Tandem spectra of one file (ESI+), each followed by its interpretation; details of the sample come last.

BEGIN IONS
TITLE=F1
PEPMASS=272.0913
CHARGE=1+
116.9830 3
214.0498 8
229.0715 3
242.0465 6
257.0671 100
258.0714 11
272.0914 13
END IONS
C15H14NO4+; most likely C15H13NO4 as [M+H]+. No structure assigned. Estimated probability 1.00. It comes off at 313 s.
Annotated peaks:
  m/z 214.0498 C12H8NO3+
  m/z 257.0671 C14H11NO4+•
  m/z 272.0914 C15H14NO4+ precursor

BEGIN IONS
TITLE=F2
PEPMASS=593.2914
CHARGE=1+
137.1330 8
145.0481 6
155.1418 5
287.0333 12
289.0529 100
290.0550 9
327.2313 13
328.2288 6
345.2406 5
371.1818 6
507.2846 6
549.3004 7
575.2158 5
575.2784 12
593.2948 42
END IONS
C29H46NaO11+; most likely C29H46O11 as [M+Na]+. No structure assigned. Estimated probability 0.94. It comes off at 326 s.
Annotated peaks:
  m/z 137.1330 C10H17+
  m/z 155.1418 C10H19O+
  m/z 289.0529 C9H14NaO9+
  m/z 327.2313 C22H31O2+
  m/z 371.1818 C20H28NaO5+
  m/z 549.3004 C28H46NaO9+
  m/z 575.2784 C29H44NaO10+
  m/z 593.2948 C29H46NaO11+ precursor

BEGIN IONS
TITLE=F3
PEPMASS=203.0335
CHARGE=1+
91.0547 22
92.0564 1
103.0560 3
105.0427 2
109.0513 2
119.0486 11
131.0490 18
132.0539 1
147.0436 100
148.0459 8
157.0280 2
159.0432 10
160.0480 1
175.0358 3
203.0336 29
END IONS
The ion is C11H7O4+. Estimated probability 1.00. It comes off at 335 s.
Annotated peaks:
  m/z 119.0486 C8H7O+
  m/z 131.0490 C9H7O+
  m/z 147.0436 C9H7O2+
  m/z 159.0432 C10H7O2+
  m/z 203.0336 C11H7O4+ precursor

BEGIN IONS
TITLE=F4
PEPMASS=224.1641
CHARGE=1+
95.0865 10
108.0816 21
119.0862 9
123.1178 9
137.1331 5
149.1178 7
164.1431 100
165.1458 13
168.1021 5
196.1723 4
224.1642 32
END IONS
C13H22NO2+; most likely C13H21NO2 as [M+H]+. No structure assigned. Estimated probability 0.91. It comes off at 369 s.
Annotated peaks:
  m/z 108.0816 C7H10N+
  m/z 119.0862 C9H11+
  m/z 137.1331 C10H17+
  m/z 164.1431 C11H18N+
  m/z 168.1021 C9H14NO2+
  m/z 224.1642 C13H22NO2+ precursor

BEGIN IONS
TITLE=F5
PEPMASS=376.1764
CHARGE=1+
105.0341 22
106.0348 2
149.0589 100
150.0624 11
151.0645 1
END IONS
Triethylene glycol dibenzoate, O=C(OCCOCCOCCOC(=O)c1ccccc1)c1ccccc1; C20H22O6, [M+NH4]+. No standard was run. Estimated probability 0.97. It comes off at 394 s.
Annotated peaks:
  m/z 105.0341 C7H5O+ benzoyl
  m/z 149.0589 C9H9O2+ (piece *CCOC(=O)c1ccccc1)
Candidates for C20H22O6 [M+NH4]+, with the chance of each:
  Triethylene glycol dibenzoate, O=C(OCCOCCOCCOC(=O)c1ccccc1)c1ccccc1 (97%)
  none of these (3%)

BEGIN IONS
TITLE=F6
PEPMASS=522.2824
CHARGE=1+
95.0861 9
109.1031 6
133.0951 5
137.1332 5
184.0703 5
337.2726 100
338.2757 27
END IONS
The ion is C24H45NO9P+. Estimated probability 0.99. It comes off at 395 s.
Annotated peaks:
  m/z 95.0861 C7H11+
  m/z 137.1332 C10H17+
  m/z 337.2726 C21H37O3+

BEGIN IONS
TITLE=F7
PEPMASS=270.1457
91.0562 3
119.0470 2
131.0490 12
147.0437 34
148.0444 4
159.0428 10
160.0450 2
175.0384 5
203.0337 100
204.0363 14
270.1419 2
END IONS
No confident match or formula. It comes off at 398 s.

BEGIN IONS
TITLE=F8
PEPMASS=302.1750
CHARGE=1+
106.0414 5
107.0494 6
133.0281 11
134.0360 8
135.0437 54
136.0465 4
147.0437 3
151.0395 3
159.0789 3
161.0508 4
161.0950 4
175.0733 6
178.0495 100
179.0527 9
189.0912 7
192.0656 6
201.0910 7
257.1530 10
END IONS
C18H24NO3+; most likely C18H23NO3 as [M+H]+. No structure assigned. Estimated probability 0.98. It comes off at 402 s.
Annotated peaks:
  m/z 107.0494 C7H7O+
  m/z 133.0281 C8H5O2+
  m/z 135.0437 C8H7O2+
  m/z 178.0495 C9H8NO3+
  m/z 189.0912 C12H13O2+
  m/z 192.0656 C10H10NO3+
  m/z 201.0910 C13H13O2+
  m/z 257.1530 C17H21O2+

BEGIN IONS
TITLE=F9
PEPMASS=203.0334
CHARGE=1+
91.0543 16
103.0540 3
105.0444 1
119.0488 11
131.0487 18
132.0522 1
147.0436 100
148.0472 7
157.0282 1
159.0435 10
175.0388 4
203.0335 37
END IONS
The ion is C11H7O4+. Estimated probability 1.00. It comes off at 403 s.
Annotated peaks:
  m/z 119.0488 C8H7O+
  m/z 131.0487 C9H7O+
  m/z 147.0436 C9H7O2+
  m/z 159.0435 C10H7O2+
  m/z 203.0335 C11H7O4+ precursor

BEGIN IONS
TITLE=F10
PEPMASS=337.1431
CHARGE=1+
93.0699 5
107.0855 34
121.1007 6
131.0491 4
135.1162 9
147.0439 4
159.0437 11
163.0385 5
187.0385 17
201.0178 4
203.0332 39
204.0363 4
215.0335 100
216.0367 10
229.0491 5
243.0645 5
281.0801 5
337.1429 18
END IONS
The ion is C21H21O4+. Estimated probability 1.00. It comes off at 404 s.
Annotated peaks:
  m/z 93.0699 C7H9+
  m/z 107.0855 C8H11+
  m/z 121.1007 C9H13+
  m/z 135.1162 C10H15+
  m/z 147.0439 C9H7O2+
  m/z 159.0437 C10H7O2+
  m/z 163.0385 C9H7O3+
  m/z 187.0385 C11H7O3+
  m/z 203.0332 C11H7O4+
  m/z 215.0335 C12H7O4+
  m/z 229.0491 C13H9O4+
  m/z 243.0645 C14H11O4+
  m/z 281.0801 C17H13O4+
  m/z 337.1429 C21H21O4+ precursor

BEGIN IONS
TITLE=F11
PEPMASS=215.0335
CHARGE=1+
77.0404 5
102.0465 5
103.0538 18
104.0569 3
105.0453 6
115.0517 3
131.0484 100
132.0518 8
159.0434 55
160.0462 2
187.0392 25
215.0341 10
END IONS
The ion is C12H7O4+. Estimated probability 1.00. Possibly an in-source product of F10. It comes off at 406 s.
Annotated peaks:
  m/z 131.0484 C9H7O+
  m/z 159.0434 C10H7O2+
  m/z 187.0392 C11H7O3+
  m/z 215.0341 C12H7O4+ precursor

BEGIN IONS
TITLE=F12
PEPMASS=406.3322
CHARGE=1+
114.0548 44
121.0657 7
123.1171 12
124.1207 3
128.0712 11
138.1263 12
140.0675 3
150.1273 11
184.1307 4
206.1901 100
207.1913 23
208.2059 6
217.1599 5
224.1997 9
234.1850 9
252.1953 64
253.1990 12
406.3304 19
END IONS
The ion is C25H44NO3+. Estimated probability 0.97. It comes off at 420 s.
Annotated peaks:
  m/z 114.0548 C5H8NO2+
  m/z 123.1171 C9H15+
  m/z 128.0712 C6H10NO2+
  m/z 150.1273 C10H16N+
  m/z 206.1901 C14H24N+
  m/z 208.2059 C14H26N+
  m/z 224.1997 C14H26NO+
  m/z 234.1850 C15H24NO+
  m/z 252.1953 C15H26NO2+
  m/z 406.3304 C25H44NO3+ precursor

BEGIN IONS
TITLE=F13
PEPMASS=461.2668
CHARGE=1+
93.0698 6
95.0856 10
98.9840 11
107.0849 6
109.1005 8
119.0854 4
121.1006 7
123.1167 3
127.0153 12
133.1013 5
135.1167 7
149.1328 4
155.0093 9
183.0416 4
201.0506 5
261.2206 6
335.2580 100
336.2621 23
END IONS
C23H42O7P+; most likely C23H41O7P as [M+H]+. No structure assigned. Likely class: Glycerophospholipids. Estimated probability 1.00. It comes off at 423 s.
Annotated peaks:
  m/z 93.0698 C7H9+
  m/z 95.0856 C7H11+
  m/z 98.9840 H4O4P+
  m/z 107.0849 C8H11+
  m/z 109.1005 C8H13+
  m/z 121.1006 C9H13+
  m/z 127.0153 C2H8O4P+
  m/z 133.1013 C10H13+
  m/z 135.1167 C10H15+
  m/z 149.1328 C11H17+
  m/z 155.0093 C3H8O5P+
  m/z 261.2206 C18H29O+
  m/z 335.2580 C21H35O3+
Candidates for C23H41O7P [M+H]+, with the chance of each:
  CCC=CCC=CCC=CCCCCCCCC(=O)OCC(O)COP(=O)(O)OCC (44%)
  CCC=CCC=CCC=CCCCCCCCC(=O)OC(CO)COP(=O)(O)OCC (in silico) (4%)
  none of these (52%)

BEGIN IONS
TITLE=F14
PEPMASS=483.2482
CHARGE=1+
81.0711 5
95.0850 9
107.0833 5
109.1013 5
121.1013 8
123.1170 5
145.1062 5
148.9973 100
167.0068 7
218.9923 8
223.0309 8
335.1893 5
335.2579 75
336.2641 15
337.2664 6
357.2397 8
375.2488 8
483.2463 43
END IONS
C23H41NaO7P+; most likely C23H41O7P as [M+Na]+. No structure assigned. Estimated probability 0.98. It comes off at 423 s.
Annotated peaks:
  m/z 95.0850 C7H11+
  m/z 109.1013 C8H13+
  m/z 121.1013 C9H13+
  m/z 123.1170 C9H15+
  m/z 148.9973 C2H7NaO4P+
  m/z 167.0068 C2H9NaO5P+
  m/z 335.2579 C21H35O3+
  m/z 375.2488 C21H36NaO4+
  m/z 483.2463 C23H41NaO7P+ precursor
Candidates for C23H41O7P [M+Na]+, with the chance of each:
  CCC=CCC=CCC=CCCCCCCCC(=O)OCC(O)COP(=O)(O)OCC (43%)
  CCC=CCC=CCC=CCCCCCCCC(=O)OC(CO)COP(=O)(O)OCC (in silico) (3%)
  none of these (54%)

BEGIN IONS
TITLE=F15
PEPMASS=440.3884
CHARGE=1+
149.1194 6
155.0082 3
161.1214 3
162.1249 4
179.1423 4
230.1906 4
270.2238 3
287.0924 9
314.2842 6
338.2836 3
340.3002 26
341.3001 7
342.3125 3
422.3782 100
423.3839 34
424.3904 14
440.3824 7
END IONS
Ion formula probably C30H50NO+. Estimated probability 0.63. It comes off at 433 s.
Annotated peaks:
  m/z 230.1906 C16H24N+
  m/z 314.2842 C22H36N+
  m/z 340.3002 C24H38N+
  m/z 422.3782 C30H48N+
Candidates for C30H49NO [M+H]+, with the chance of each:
  CC(C)=CCCC(C)C1CCC2(C)C3=C(CCC12C)C1(C)CCC(=NO)C(C)(C)C1CC3 (21%)
  CCC=CCC=CCC=CCCCCCCCCCCCCCCCc1ccc(C=O)[nH]1 (9%)
  C=C(C)C1CCC2(C)CCC3(C)C(CCC4C5(C)CCC(=NO)C(C)(C)C5CCC43C)C12 (3%)
  C=C(CCC(C)C1CCN=C2C3=C(CCC21C)C1(C)CCC(O)C(C)(C)C1CC3)C(C)C (3%)
  none of these (64%)

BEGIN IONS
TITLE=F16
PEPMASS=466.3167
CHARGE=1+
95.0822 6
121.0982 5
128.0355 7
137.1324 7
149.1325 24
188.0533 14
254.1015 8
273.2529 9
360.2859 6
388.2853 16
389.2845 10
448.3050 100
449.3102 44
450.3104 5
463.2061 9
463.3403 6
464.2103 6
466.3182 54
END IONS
The ion is C26H44NO6+. Estimated probability 0.96. It comes off at 441 s.
Annotated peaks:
  m/z 137.1324 C10H17+
  m/z 149.1325 C11H17+
  m/z 254.1015 C12H16NO5+
  m/z 388.2853 C24H38NO3+
  m/z 448.3050 C26H42NO5+
  m/z 466.3182 C26H44NO6+ precursor

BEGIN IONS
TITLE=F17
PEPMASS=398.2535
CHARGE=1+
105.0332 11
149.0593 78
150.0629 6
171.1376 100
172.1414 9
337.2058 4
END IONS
C21H36NO6+; most likely C21H32O6 as [M+NH4]+. No structure assigned. Estimated probability 1.00. It comes off at 459 s.
Annotated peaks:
  m/z 105.0332 C7H5O+
  m/z 149.0593 C9H9O2+
  m/z 171.1376 C10H19O2+
Candidates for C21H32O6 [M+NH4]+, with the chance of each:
  2-[2-[2-(2-ethylhexanoyloxy)ethoxy]ethoxy]ethyl benzoate, CCCCC(CC)C(=O)OCCOCCOCCOC(=O)c1ccccc1 (47%)
  none of these (53%)

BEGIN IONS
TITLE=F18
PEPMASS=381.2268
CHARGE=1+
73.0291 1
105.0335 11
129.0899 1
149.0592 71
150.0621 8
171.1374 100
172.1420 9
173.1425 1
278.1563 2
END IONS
C21H33O6+; most likely C21H32O6 as [M+H]+. No structure assigned. Likely class: Benzene and substituted derivatives. Estimated probability 0.99. It comes off at 459 s.
Annotated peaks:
  m/z 105.0335 C7H5O+
  m/z 149.0592 C9H9O2+
  m/z 171.1374 C10H19O2+
Candidates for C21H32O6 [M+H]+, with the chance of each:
  2-[2-(2-octanoyloxyethoxy)ethoxy]ethyl benzoate, CCCCCCCC(=O)OCCOCCOCCOC(=O)c1ccccc1 (46%)
  2-[2-[2-(2-ethylhexanoyloxy)ethoxy]ethoxy]ethyl benzoate, CCCCC(CC)C(=O)OCCOCCOCCOC(=O)c1ccccc1 (6%)
  none of these (48%)

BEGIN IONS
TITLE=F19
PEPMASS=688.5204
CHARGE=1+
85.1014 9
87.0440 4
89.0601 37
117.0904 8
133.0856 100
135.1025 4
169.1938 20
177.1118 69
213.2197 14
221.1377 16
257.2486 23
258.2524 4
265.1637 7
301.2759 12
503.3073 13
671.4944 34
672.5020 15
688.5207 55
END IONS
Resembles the [M+NH4]+ spectrum of Polidocanol (CCCCCCCCCCCCOCCOCCOCCOCCOCCOCCOCCOCCOCCO, m/z 600.4681); the precursor differs by +C4H8O2. That gives C34H70O12 ([M+NH4]+). The link is tentative. It comes off at 467 s.
Annotated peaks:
  m/z 85.1014 C6H13+
  m/z 87.0440 C4H7O2+
  m/z 89.0601 C4H9O2+
  m/z 117.0904 C6H13O2+
  m/z 133.0856 C6H13O3+
  m/z 169.1938 C12H25+
  m/z 177.1118 C8H17O4+
  m/z 213.2197 C14H29O+
  m/z 221.1377 C10H21O5+
  m/z 257.2486 C16H33O2+
  m/z 265.1637 C12H25O6+
  m/z 301.2759 C21H35N+•
  m/z 503.3073 C22H47O12+
  m/z 671.4944 C34H71O12+
  m/z 688.5207 C34H74NO12+ precursor

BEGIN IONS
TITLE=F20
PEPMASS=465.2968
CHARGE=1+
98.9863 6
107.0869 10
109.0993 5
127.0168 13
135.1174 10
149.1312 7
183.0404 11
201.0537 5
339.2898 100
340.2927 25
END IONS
C23H46O7P+; most likely C23H45O7P as [M+H]+. No structure assigned. Estimated probability 0.97. It comes off at 479 s.
Annotated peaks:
  m/z 135.1174 C10H15+
  m/z 149.1312 C11H17+
  m/z 183.0404 C5H12O5P+
  m/z 339.2898 C21H39O3+
Candidates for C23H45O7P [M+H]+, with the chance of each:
  CCCCCCCCC=CCCCCCCCC(=O)OCC(O)COP(=O)(O)OCC (48%)
  CCCCCCCCC=CCCCCCCCC(=O)OCC(O)COP(=O)(OC)OC (19%)
  none of these (33%)

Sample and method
Source given for the study: food metagenome
Instrument: maXis
Material: lime leaf
Method: dilution 1x
Extract: ethanol
Dataset: GFOP - Food - Plate16 fruit/veg
